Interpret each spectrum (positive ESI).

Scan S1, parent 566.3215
#1 86.100 | 65
#2 125.000 | 44
#3 146.981 | 353 [C2H5NaO4P+]
#4 184.072 | 1000
#5 185.075 | 46
#6 361.272 | 108
#7 383.252 | 70
#8 507.247 | 241 [C25H41NaO7P+ loss of C3H9N]
#9 508.252 | 62
#10 566.323 | 69 [C28H50NNaO7P+ precursor]
Result: The ion is C28H50NNaO7P+. It comes off at 6.9 min.

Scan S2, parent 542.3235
#1 86.100 | 56
#2 104.109 | 248 [C5H14NO+]
#3 125.001 | 63 [C2H6O4P+]
#4 184.072 | 1000 [C5H15NO4P+]
#5 185.075 | 61
#6 542.322 | 125 [C28H49NO7P+ precursor]
Result: [M+H]+ of LPC 20:5, C28H48NO7P; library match, given at the level the spectrum supports. Double-bond position and branching are not determined. It comes off at 6.6 min.

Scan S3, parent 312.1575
#1 103.056 | 56
#2 112.077 | 72 [C6H10NO+]
#3 131.049 | 183 [C9H7O+]
#4 141.070 | 743 [C11H9+]
#5 142.073 | 73
#6 161.059 | 58 [C10H9O2+]
#7 169.064 | 1000 [C12H9O+]
#8 170.067 | 114
#9 197.058 | 255 [C13H9O2+]
#10 199.074 | 214 [C13H11O2+]
#11 227.068 | 408 [C14H11O3+ loss of C5H11N]
Result: The ion is C19H22NO3+. It comes off at 6.7 min.

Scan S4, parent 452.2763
#1 93.072 | 70
#2 95.091 | 48
#3 98.987 | 143
#4 104.110 | 125
#5 109.101 | 47 [C8H13+]
#6 140.069 | 435 [C7H10NO2+]
#7 155.011 | 272
#8 184.073 | 163
#9 239.236 | 47 [C16H31O+]
#10 280.264 | 179 [C18H34NO+]
#11 281.264 | 105
#12 282.276 | 137 [C18H36NO+]
#13 283.290 | 60
#14 295.259 | 49
#15 311.255 | 1000 [C19H35O3+]
#16 312.257 | 172
#17 334.139 | 86
#18 393.236 | 182 [C19H38O6P+ loss of C2H5NO]
#19 396.117 | 52
Result: The ion is C21H43NO7P+. It comes off at 6.7 min.

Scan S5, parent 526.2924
#1 119.087 | 47 [C9H11+]
#2 120.967 | 63 [C2H2O4P+]
#3 131.085 | 46 [C10H11+]
#4 133.102 | 42 [C10H13+]
#5 145.101 | 41 [C11H13+]
#6 176.991 | 40
#7 184.072 | 47
#8 195.001 | 130
#9 354.277 | 71
#10 361.272 | 86 [C23H37O3+]
#11 383.252 | 61
#12 385.272 | 342 [C25H37O3+]
#13 386.275 | 96
#14 401.264 | 74
#15 463.221 | 162 [C25H36O6P+ loss of C2H9NO]
#16 464.225 | 40
#17 481.231 | 1000 [C25H38O7P+ loss of C2H7N]
#18 482.235 | 229
#19 483.240 | 47
#20 524.273 | 115
Result: lysophosphatidylethanolamine; LPE 22:6; C27H44NO7P; [M+H]+. It comes off at 6.9 min.

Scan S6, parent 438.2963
#1 266.282 | 1000 [C18H36N+]
#2 267.286 | 193
#3 284.292 | 239 [C18H38NO+]
#4 285.296 | 40
#5 364.255 | 42
#6 438.292 | 58 [C21H45NO6P+ precursor]
Result: C21H44NO6P, seen as [M+H]+: LPE O-16:1. It comes off at 7.2 min.

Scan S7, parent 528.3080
#1 79.058 | 50
#2 81.073 | 64
#3 91.058 | 116
#4 93.073 | 87
#5 95.088 | 121
#6 98.987 | 100
#7 105.072 | 91
#8 107.087 | 90
#9 109.102 | 72 [C8H13+]
#10 119.087 | 95 [C9H11+]
#11 120.966 | 61 [C2H2O4P+]
#12 121.102 | 95 [C9H13+]
#13 129.069 | 54 [C10H9+]
#14 131.086 | 131 [C10H11+]
#15 133.102 | 108 [C10H13+]
#16 135.115 | 78 [C10H15+]
#17 145.101 | 129 [C11H13+]
#18 147.117 | 65 [C11H15+]
#19 159.117 | 94 [C12H15+]
#20 161.130 | 50 [C12H17+]
#21 164.008 | 52
#22 173.019 | 91 [C3H10O6P+]
#23 173.131 | 62 [C13H17+]
#24 176.991 | 175
#25 195.001 | 304
#26 216.061 | 70 [C5H15NO6P+]
#27 337.271 | 177 [C21H37O3+]
#28 340.290 | 101
#29 356.293 | 289 [C24H38NO+]
#30 357.297 | 72
#31 363.289 | 65 [C23H39O3+]
#32 385.268 | 52
#33 387.287 | 1000 [C25H39O3+]
#34 388.291 | 310
#35 439.220 | 78 [C23H36O6P+ loss of C4H11NO]
#36 469.267 | 126 [C25H42O6P+ loss of C2H5NO]
Result: Level 3: LPE 22:5 | C27H46NO7P | [M+H]+. Double-bond position and branching are not determined. It comes off at 7.0 min.

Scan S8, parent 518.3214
#1 104.109 | 309
#2 146.982 | 177 [C2H5NaO4P+]
#3 313.272 | 177 [C19H37O3+]
#4 314.275 | 46
#5 459.247 | 1000 [C21H41NaO7P+ loss of C3H9N]
#6 460.251 | 254
#7 518.321 | 142 [C24H50NNaO7P+ precursor]
Result: Lipid LPC 16:0 (C24H50NO7P, [M+Na]+); chains and positions are not fixed. It comes off at 7.1 min.

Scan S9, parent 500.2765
#1 67.060 | 77
#2 79.056 | 87
#3 91.057 | 220
#4 93.073 | 209
#5 95.089 | 98
#6 98.986 | 267
#7 105.072 | 194
#8 107.086 | 118 [C8H11+]
#9 117.072 | 169
#10 119.086 | 162 [C9H11+]
#11 121.102 | 168 [C9H13+]
#12 129.054 | 151 [C6H9O3+]
#13 131.084 | 178 [C10H11+]
#14 132.090 | 82
#15 133.102 | 135 [C10H13+]
#16 135.077 | 82
#17 135.115 | 86 [C10H15+]
#18 143.085 | 122 [C11H11+]
#19 145.102 | 258 [C11H13+]
#20 147.116 | 111 [C11H15+]
#21 155.009 | 157 [C3H8O5P+]
#22 159.115 | 145 [C12H15+]
#23 161.132 | 103 [C12H17+]
#24 171.117 | 76 [C13H15+]
#25 173.021 | 85
#26 173.131 | 217 [C13H17+]
#27 184.075 | 144 [C12H10NO+]
#28 197.129 | 101 [C8H22O3P+]
#29 199.145 | 77
#30 201.161 | 149 [C15H21+]
#31 216.060 | 90
#32 328.261 | 471 [C22H34NO+]
#33 329.266 | 80
#34 359.256 | 1000 [C23H35O3+]
#35 360.258 | 223
#36 455.215 | 84 [C23H36O7P+ loss of C2H7N]
Result: The ion is C25H43NO7P+. Class: Glycerophospholipids. It comes off at 6.6 min.

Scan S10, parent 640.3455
#1 188.091 | 79 [C8H14NO4+]
#2 220.035 | 152 [C7H11NO5P+]
#3 268.055 | 43
#4 283.017 | 261
#5 336.157 | 56
#6 337.272 | 1000 [C21H37O3+]
#7 338.274 | 325
#8 339.275 | 51
Result: Likely formula C29H54NO12P ([M+H]+, ion C29H55NO12P+). It comes off at 6.6 min.
Candidates for C29H54NO12P [M+H]+, with the chance of each: CCCCCC=CCC=CCCCCCCCC(=O)OC(CO)COP(=O)(O)OCCNCC1(O)OCC(O)C(O)C1O (0.19) | CCCCCC=CCC=CCCCCCCCC(=O)OCC(O)COP(=O)(O)OCCNCC1(O)OCC(O)C(O)C1O (0.18) | other (0.63)

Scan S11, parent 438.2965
#1 155.010 | 55 [C3H8O5P+]
#2 266.282 | 1000 [C18H36N+]
#3 267.285 | 220
#4 284.293 | 247 [C18H38NO+]
#5 285.296 | 53
#6 364.259 | 64 [C18H39NO4P+ loss of C3H6O2]
#7 420.286 | 57 [C21H43NO5P+ loss of H2O]
#8 438.296 | 72 [C21H45NO6P+ precursor]
Result: Lipid LPE O-16:1 (C21H44NO6P, [M+H]+), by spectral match. The chain is known only by its carbons and double bonds. It comes off at 7.3 min.

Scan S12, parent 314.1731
#1 103.056 | 258
#2 112.077 | 48 [C6H10NO+]
#3 131.049 | 1000 [C9H7O+]
#4 132.053 | 81
#5 135.044 | 63 [C8H7O2+]
#6 138.091 | 198 [C8H12NO+]
#7 141.070 | 224 [C11H9+]
#8 161.059 | 271 [C10H9O2+]
#9 169.064 | 321 [C12H9O+]
#10 170.067 | 40
#11 197.058 | 86 [C13H9O2+]
#12 199.073 | 81 [C13H11O2+]
#13 227.068 | 153 [C14H11O3+ loss of C5H13N]
#14 314.173 | 67 [C19H24NO3+ precursor]
Result: The ion is C19H24NO3+. It comes off at 6.7 min.

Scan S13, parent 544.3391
#1 86.100 | 48
#2 104.109 | 240
#3 125.001 | 52 [C2H6O4P+]
#4 184.072 | 1000 [C5H15NO4P+]
#5 185.076 | 52
#6 483.248 | 69
#7 544.339 | 128 [C28H51NO7P+ precursor]
Result: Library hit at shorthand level: LPC 20:4 | C28H50NO7P | [M+H]+. Double-bond position and branching are not determined. It comes off at 7.0 min.

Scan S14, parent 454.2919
#1 155.010 | 59 [C3H8O5P+]
#2 239.236 | 44 [C16H31O+]
#3 282.277 | 159 [C18H36NO+]
#4 313.272 | 1000 [C19H37O3+]
#5 314.275 | 241
Result: Fragments are those of a lysophosphatidylethanolamine. Mass fits LPE 16:0, C21H44NO7P, as [M+H]+. It comes off at 7.1 min.

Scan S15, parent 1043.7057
#1 184.072 | 1000 [C5H15NO4P+]
#2 185.075 | 58
#3 522.355 | 545
#4 523.358 | 142
#5 544.337 | 52
#6 1043.705 | 116 [C52H105N2O14P2+ precursor]
Result: The ion is C52H105N2O14P2+. It comes off at 7.2 min.

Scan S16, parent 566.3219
#1 86.101 | 62
#2 91.057 | 43
#3 104.109 | 145
#4 125.001 | 51
#5 146.982 | 240 [C2H5NaO4P+]
#6 184.072 | 1000
#7 185.076 | 67
#8 201.053 | 170
#9 286.141 | 192
#10 361.273 | 73
#11 362.276 | 56
#12 507.249 | 607 [C25H41NaO7P+ loss of C3H9N]
#13 508.248 | 111 [C24H40NNaO7P+ loss of C4H10]
#14 509.202 | 57
#15 520.339 | 47
#16 566.320 | 98 [C28H50NNaO7P+ precursor]
Result: The ion is C28H50NNaO7P+. Class: Glycerophospholipids. It comes off at 6.9 min.

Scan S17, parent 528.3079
#1 79.059 | 47
#2 81.073 | 67
#3 91.057 | 130
#4 93.072 | 145
#5 95.089 | 100
#6 98.986 | 96
#7 104.110 | 53
#8 105.072 | 153
#9 107.087 | 83 [C8H11+]
#10 109.103 | 59
#11 117.070 | 51 [C9H9+]
#12 119.086 | 122 [C9H11+]
#13 121.102 | 106 [C9H13+]
#14 131.085 | 119 [C10H11+]
#15 133.101 | 96 [C10H13+]
#16 135.080 | 46 [C9H11O+]
#17 143.085 | 76 [C11H11+]
#18 145.101 | 102 [C11H13+]
#19 147.117 | 58 [C11H15+]
#20 157.098 | 83
#21 159.118 | 67 [C12H15+]
#22 161.134 | 71 [C12H17+]
#23 173.019 | 62 [C3H10O6P+]
#24 184.071 | 502 [C5H15NO4P+]
#25 185.075 | 223
#26 186.076 | 250 [C8H12NO4+]
#27 187.080 | 56
#28 216.061 | 59 [C5H15NO6P+]
#29 295.238 | 54
#30 313.248 | 46 [C22H33O+]
#31 356.293 | 226 [C24H38NO+]
#32 357.299 | 48
#33 387.287 | 1000 [C25H39O3+]
#34 388.289 | 316
#35 389.303 | 639 [C25H41O3+]
#36 390.306 | 136
Result: The ion is C27H47NO7P+. Class: Glycerophospholipids. It comes off at 7.2 min.

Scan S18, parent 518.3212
#1 86.100 | 66
#2 104.109 | 229
#3 125.001 | 67
#4 146.981 | 378 [C2H5NaO4P+]
#5 184.072 | 1000
#6 185.075 | 53
#7 313.272 | 325 [C19H37O3+]
#8 314.274 | 91
#9 337.271 | 59
#10 457.233 | 61
#11 459.246 | 199 [C21H41NaO7P+ loss of C3H9N]
#12 502.326 | 40
#13 518.322 | 59 [C24H50NNaO7P+ precursor]
Result: The ion is C24H50NNaO7P+. Class: Glycerophospholipids. It comes off at 7.0 min.

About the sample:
Source given for the study: food metagenome
Acquired on: maXis
Method: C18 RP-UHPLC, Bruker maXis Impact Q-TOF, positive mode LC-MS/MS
Material: food and beverage
Extract: ethanol
Dataset: Global Foodomics dataset 3500
